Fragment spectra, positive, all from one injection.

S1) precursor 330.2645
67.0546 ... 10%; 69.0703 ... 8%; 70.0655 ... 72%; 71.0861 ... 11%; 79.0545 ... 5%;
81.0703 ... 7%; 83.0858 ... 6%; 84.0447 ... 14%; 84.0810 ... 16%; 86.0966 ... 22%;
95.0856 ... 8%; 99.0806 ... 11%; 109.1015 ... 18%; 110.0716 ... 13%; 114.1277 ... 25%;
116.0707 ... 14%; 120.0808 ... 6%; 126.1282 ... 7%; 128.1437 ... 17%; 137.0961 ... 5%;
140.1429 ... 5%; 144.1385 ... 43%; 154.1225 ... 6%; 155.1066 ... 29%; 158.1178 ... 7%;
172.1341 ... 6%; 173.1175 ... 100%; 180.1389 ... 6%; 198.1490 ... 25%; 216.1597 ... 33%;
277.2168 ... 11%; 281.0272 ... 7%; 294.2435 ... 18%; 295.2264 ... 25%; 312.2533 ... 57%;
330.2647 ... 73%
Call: Ion formula C18H36NO4+; adduct and structure open. Estimated probability 1.00. Elutes at 4.0 min.
Annotated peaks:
330.2647 = precursor
312.2533 = C18H34NO3+
295.2264 = C18H31O3+
294.2435 = C18H32NO2+
277.2168 = C18H29O2+
216.1597 = C11H22NO3+
198.1490 = C11H20NO2+
180.1389 = C11H18NO+
173.1175 = C9H17O3+
172.1341 = C9H18NO2+
158.1178 = C8H16NO2+
155.1066 = C9H15O2+
154.1225 = C9H16NO+
144.1385 = C8H18NO+
140.1429 = C9H18N+
137.0961 = C9H13O+
128.1437 = C8H18N+
126.1282 = C8H16N+
120.0808 = C8H10N+
116.0707 = C5H10NO2+
114.1277 = C7H16N+
109.1015 = C8H13+
99.0806 = C6H11O+
95.0856 = C7H11+
86.0966 = C5H12N+
84.0810 = C5H10N+
84.0447 = C4H6NO+
83.0858 = C6H11+
81.0703 = C6H9+
79.0545 = C6H7+
71.0861 = C5H11+
70.0655 = C4H8N+
69.0703 = C5H9+
67.0546 = C5H7+

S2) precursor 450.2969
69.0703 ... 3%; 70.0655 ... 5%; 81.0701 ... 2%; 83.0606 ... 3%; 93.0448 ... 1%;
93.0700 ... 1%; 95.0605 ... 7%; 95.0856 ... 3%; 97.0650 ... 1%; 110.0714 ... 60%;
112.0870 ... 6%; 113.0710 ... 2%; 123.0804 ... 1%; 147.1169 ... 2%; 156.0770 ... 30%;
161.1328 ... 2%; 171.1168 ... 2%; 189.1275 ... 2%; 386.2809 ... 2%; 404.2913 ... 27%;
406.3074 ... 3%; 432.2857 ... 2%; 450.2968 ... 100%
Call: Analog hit: FA 18:3 amide of histidine | [M+H]+ | delta +34.0055 | +H2O2. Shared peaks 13, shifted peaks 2. So [M+H]+ of C24H39N3O5. The scaffold is a hypothesis. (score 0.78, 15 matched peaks). Elutes at 4.0 min.
Annotated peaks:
450.2968 = precursor
432.2857 = C24H38N3O4+
404.2913 = C23H38N3O3+
156.0770 = C6H10N3O2+
112.0870 = C5H10N3+
110.0714 = C5H8N3+
95.0856 = C7H11+
95.0605 = C5H7N2+
93.0700 = C7H9+
93.0448 = C5H5N2+
83.0606 = C4H7N2+
81.0701 = C6H9+
69.0703 = C5H9+

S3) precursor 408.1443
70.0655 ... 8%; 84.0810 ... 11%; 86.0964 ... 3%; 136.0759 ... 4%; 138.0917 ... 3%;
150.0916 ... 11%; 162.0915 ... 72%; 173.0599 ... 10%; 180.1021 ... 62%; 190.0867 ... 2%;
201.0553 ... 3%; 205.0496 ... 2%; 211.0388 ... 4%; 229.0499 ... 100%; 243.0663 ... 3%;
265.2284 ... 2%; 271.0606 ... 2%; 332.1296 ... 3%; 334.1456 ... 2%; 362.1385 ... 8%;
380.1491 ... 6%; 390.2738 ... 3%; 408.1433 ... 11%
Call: Tentative composition C23H22NO6+. Estimated probability 0.80. Elutes at 4.0 min.
Annotated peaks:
408.1433 = precursor
380.1491 = C22H22NO5+
362.1385 = C22H20NO4+
229.0499 = C13H9O4+
180.1021 = C10H14NO2+
173.0599 = C11H9O2+
162.0915 = C10H12NO+
150.0916 = C9H12NO+
136.0759 = C8H10NO+
84.0810 = C5H10N+
70.0655 = C4H8N+

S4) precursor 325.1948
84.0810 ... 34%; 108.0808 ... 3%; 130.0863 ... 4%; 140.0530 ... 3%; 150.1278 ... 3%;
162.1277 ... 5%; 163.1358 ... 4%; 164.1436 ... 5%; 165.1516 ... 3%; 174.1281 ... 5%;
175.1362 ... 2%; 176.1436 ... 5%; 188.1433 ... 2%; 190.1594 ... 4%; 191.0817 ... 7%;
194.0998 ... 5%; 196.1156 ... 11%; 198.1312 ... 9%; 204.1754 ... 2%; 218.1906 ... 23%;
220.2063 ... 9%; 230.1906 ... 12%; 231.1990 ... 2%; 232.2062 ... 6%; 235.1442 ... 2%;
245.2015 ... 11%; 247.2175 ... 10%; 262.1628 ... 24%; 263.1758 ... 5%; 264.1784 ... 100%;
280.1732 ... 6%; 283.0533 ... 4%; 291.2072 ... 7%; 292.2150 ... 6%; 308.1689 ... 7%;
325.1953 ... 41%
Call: Formula C17H28N2O2S ([M+H]+), rings plus double bonds: 5. No structure assigned. Elutes at 4.0 min.
Annotated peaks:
325.1953 = precursor
308.1689 = C17H26NO2S+
291.2072 = C17H27N2O2+
280.1732 = C16H26NOS+
264.1784 = C16H26NS+
263.1758 = C15H23N2O2+
262.1628 = C16H24NS+
247.2175 = C16H27N2+
245.2015 = C16H25N2+
232.2062 = C16H26N+
230.1906 = C16H24N+
220.2063 = C15H26N+
218.1906 = C15H24N+
198.1312 = C11H20NS+
196.1156 = C11H18NS+
194.0998 = C11H16NS+
191.0817 = C10H11N2O2+
176.1436 = C12H18N+
174.1281 = C12H16N+
164.1436 = C11H18N+
162.1277 = C11H16N+
130.0863 = C6H12NO2+
84.0810 = C5H10N+

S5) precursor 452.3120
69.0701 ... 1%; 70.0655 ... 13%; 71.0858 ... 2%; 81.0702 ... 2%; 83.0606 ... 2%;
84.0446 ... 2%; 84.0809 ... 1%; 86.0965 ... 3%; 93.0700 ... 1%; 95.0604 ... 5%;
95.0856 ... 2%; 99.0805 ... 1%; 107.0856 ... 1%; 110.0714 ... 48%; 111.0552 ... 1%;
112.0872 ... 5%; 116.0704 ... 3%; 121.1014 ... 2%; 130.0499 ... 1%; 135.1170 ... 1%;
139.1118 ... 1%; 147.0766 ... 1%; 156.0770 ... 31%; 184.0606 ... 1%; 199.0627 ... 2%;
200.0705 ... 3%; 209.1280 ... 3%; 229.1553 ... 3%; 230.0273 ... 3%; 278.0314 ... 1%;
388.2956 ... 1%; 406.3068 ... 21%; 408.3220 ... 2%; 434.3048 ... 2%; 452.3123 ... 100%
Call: Likely formula C24H41N3O5 ([M+H]+, ion C24H42N3O5+). Likely class: Carboxylic acids and derivatives. Estimated probability 0.90. Elutes at 4.1 min.
Annotated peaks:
452.3123 = precursor
408.3220 = C23H42N3O3+
406.3068 = C23H40N3O3+
229.1553 = C11H21N2O3+
209.1280 = C11H17N2O2+
200.0705 = C12H10NO2+
156.0770 = C6H10N3O2+
121.1014 = C9H13+
116.0704 = C5H10NO2+
112.0872 = C5H10N3+
110.0714 = C5H8N3+
95.0604 = C5H7N2+
86.0965 = C5H12N+
81.0702 = C6H9+
70.0655 = C4H8N+
Structure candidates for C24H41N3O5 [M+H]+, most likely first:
12% O=C(O)CCCCCCCCCCCCCCCCC(=O)NC(Cc1cnc[nH]1)C(=O)O (in silico)
4% O=C(CCCCCCCC1OC1CCCCCCCCO)NC(Cc1cnc[nH]1)C(=O)O (in silico)
84% other

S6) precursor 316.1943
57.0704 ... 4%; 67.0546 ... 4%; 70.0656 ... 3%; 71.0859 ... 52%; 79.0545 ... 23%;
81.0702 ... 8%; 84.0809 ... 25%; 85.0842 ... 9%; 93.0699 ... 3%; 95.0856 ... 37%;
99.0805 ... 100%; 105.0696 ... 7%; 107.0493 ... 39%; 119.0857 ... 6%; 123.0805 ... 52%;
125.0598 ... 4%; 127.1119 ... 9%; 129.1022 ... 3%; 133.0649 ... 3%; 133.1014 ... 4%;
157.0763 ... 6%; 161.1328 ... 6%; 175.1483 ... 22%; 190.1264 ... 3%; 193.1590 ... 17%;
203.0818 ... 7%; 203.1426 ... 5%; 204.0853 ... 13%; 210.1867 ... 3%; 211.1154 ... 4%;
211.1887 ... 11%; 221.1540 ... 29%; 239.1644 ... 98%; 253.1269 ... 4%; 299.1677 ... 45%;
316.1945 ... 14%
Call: Tentative composition C16H30NO3S+. Estimated probability 0.52. Elutes at 4.1 min.
Annotated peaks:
316.1945 = precursor
299.1677 = C16H27O3S+
253.1269 = C14H21O2S+
239.1644 = C14H23O3+
221.1540 = C14H21O2+
211.1154 = C12H19OS+
203.1426 = C14H19O+
193.1590 = C13H21O+
175.1483 = C13H19+
161.1328 = C12H17+
127.1119 = C8H15O+
125.0598 = C7H9O2+
123.0805 = C8H11O+
119.0857 = C9H11+
107.0493 = C7H7O+
105.0696 = C8H9+
99.0805 = C6H11O+
95.0856 = C7H11+
84.0809 = C5H10N+
81.0702 = C6H9+
79.0545 = C6H7+
71.0859 = C5H11+
57.0704 = C4H9+

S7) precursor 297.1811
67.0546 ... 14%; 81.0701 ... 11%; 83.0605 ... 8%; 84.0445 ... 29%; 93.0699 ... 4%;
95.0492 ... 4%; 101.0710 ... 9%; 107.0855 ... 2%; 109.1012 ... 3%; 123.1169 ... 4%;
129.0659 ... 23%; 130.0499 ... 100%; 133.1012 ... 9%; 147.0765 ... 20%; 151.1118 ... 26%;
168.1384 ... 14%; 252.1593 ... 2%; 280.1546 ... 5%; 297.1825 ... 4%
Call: Likely formula C15H24N2O4 ([M+H]+, ion C15H25N2O4+). Likely class: Carboxylic acids and derivatives. Estimated probability 0.74. Elutes at 4.1 min.
Annotated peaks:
297.1825 = precursor
280.1546 = C15H22NO4+
168.1384 = C10H18NO+
151.1118 = C10H15O+
147.0765 = C5H11N2O3+
133.1012 = C10H13+
130.0499 = C5H8NO3+
129.0659 = C5H9N2O2+
123.1169 = C9H15+
101.0710 = C4H9N2O+
95.0492 = C6H7O+
84.0445 = C4H6NO+
83.0605 = C4H7N2+
81.0701 = C6H9+
67.0546 = C5H7+

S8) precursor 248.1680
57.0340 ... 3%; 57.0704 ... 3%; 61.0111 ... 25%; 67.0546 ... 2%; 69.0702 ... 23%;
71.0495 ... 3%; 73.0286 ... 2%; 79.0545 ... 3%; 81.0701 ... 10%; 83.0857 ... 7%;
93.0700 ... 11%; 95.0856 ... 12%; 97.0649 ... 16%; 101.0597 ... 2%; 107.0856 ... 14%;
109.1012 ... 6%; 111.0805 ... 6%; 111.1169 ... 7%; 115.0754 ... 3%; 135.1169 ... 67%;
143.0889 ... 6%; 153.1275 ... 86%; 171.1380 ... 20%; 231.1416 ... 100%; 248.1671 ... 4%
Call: Ion formula C12H26NO2S+; adduct and structure open. Estimated probability 0.98. Elutes at 4.1 min.
Annotated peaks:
248.1671 = precursor
231.1416 = C12H23O2S+
171.1380 = C10H19O2+
153.1275 = C10H17O+
143.0889 = C8H15S+
135.1169 = C10H15+
111.1169 = C8H15+
111.0805 = C7H11O+
109.1012 = C8H13+
107.0856 = C8H11+
97.0649 = C6H9O+
95.0856 = C7H11+
93.0700 = C7H9+
83.0857 = C6H11+
81.0701 = C6H9+
69.0702 = C5H9+
61.0111 = C2H5S+

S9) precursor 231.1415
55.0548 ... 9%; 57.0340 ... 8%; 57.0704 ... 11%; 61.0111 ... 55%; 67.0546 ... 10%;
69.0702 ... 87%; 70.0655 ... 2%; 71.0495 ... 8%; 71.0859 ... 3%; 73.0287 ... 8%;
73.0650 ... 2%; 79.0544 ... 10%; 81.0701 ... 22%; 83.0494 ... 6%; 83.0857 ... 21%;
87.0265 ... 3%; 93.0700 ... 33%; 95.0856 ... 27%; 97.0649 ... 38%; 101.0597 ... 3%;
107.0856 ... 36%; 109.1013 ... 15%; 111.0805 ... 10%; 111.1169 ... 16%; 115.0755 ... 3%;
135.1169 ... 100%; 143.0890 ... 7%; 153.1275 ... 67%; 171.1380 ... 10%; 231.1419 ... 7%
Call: Ion formula C12H23O2S+; adduct and structure open. Estimated probability 0.99. Elutes at 4.2 min.
Annotated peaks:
231.1419 = precursor
171.1380 = C10H19O2+
153.1275 = C10H17O+
143.0890 = C8H15S+
135.1169 = C10H15+
111.1169 = C8H15+
111.0805 = C7H11O+
109.1013 = C8H13+
107.0856 = C8H11+
97.0649 = C6H9O+
95.0856 = C7H11+
93.0700 = C7H9+
83.0857 = C6H11+
83.0494 = C5H7O+
81.0701 = C6H9+
79.0544 = C6H7+
73.0287 = C3H5O2+
71.0495 = C4H7O+
69.0702 = C5H9+
67.0546 = C5H7+
61.0111 = C2H5S+
57.0704 = C4H9+
57.0340 = C3H5O+
55.0548 = C4H7+

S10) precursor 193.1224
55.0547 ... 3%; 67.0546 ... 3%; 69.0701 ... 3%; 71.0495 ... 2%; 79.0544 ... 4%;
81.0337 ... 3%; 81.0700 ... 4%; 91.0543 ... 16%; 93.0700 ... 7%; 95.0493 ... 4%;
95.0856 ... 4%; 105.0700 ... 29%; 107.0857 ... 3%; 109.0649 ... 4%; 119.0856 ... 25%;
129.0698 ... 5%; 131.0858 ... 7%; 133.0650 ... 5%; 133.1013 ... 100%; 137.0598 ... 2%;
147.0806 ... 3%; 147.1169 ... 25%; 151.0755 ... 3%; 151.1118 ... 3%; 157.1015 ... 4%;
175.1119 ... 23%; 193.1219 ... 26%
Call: Ion formula C12H17O2+; adduct and structure open. Estimated probability 1.00. Elutes at 4.2 min.
Annotated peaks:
193.1219 = precursor
175.1119 = C12H15O+
157.1015 = C12H13+
147.1169 = C11H15+
133.1013 = C10H13+
133.0650 = C9H9O+
131.0858 = C10H11+
129.0698 = C10H9+
119.0856 = C9H11+
105.0700 = C8H9+
93.0700 = C7H9+
91.0543 = C7H7+
79.0544 = C6H7+

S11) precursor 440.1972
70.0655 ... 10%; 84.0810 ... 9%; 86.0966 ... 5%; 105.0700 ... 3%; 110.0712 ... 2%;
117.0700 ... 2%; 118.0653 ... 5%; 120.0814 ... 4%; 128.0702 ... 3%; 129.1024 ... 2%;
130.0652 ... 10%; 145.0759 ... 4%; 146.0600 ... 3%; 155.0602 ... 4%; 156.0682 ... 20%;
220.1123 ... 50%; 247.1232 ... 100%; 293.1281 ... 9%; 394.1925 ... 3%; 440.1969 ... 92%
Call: Tentative composition C27H26N3O3+. Estimated probability 0.58. Elutes at 4.2 min.
Annotated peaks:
440.1969 = precursor
293.1281 = C18H17N2O2+
247.1232 = C17H15N2+
220.1123 = C16H14N+
156.0682 = C10H8N2+•
130.0652 = C9H8N+
120.0814 = C8H10N+
118.0653 = C8H8N+
86.0966 = C5H12N+
84.0810 = C5H10N+
70.0655 = C4H8N+
Structure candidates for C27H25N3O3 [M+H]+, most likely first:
16% O=C(O)C(Cc1ccccc1)NC(=O)C1Cc2c([nH]c3ccccc23)C(c2ccccc2)N1 (in silico)
84% other

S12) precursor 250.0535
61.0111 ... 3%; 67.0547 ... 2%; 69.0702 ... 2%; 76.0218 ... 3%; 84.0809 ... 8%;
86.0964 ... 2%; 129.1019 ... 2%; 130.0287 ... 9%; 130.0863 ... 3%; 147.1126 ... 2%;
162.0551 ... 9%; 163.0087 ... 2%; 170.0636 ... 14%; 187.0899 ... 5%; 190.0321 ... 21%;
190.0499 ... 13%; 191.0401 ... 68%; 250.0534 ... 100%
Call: Tentative composition C12H12NO3S+. Estimated probability 0.86. Elutes at 4.2 min.
Annotated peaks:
250.0534 = precursor
191.0401 = C10H9NOS+•
190.0499 = C10H8NO3+
190.0321 = C10H8NOS+
162.0551 = C9H8NO2+
61.0111 = C2H5S+
Structure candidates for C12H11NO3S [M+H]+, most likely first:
16% COC(=O)C12SCCN1C(=O)c1ccccc12 (in silico)
84% other

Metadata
Organism listed for the study: Bacteria
Mass spectrometer: Q Exactive
Study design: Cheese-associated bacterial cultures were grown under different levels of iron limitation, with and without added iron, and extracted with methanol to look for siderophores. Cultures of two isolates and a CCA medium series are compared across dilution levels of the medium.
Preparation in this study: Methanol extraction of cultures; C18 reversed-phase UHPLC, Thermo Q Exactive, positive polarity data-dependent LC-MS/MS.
Strain: JB182
Treatment: iron added
Study: Cheese culture extracts 20190516
Accession: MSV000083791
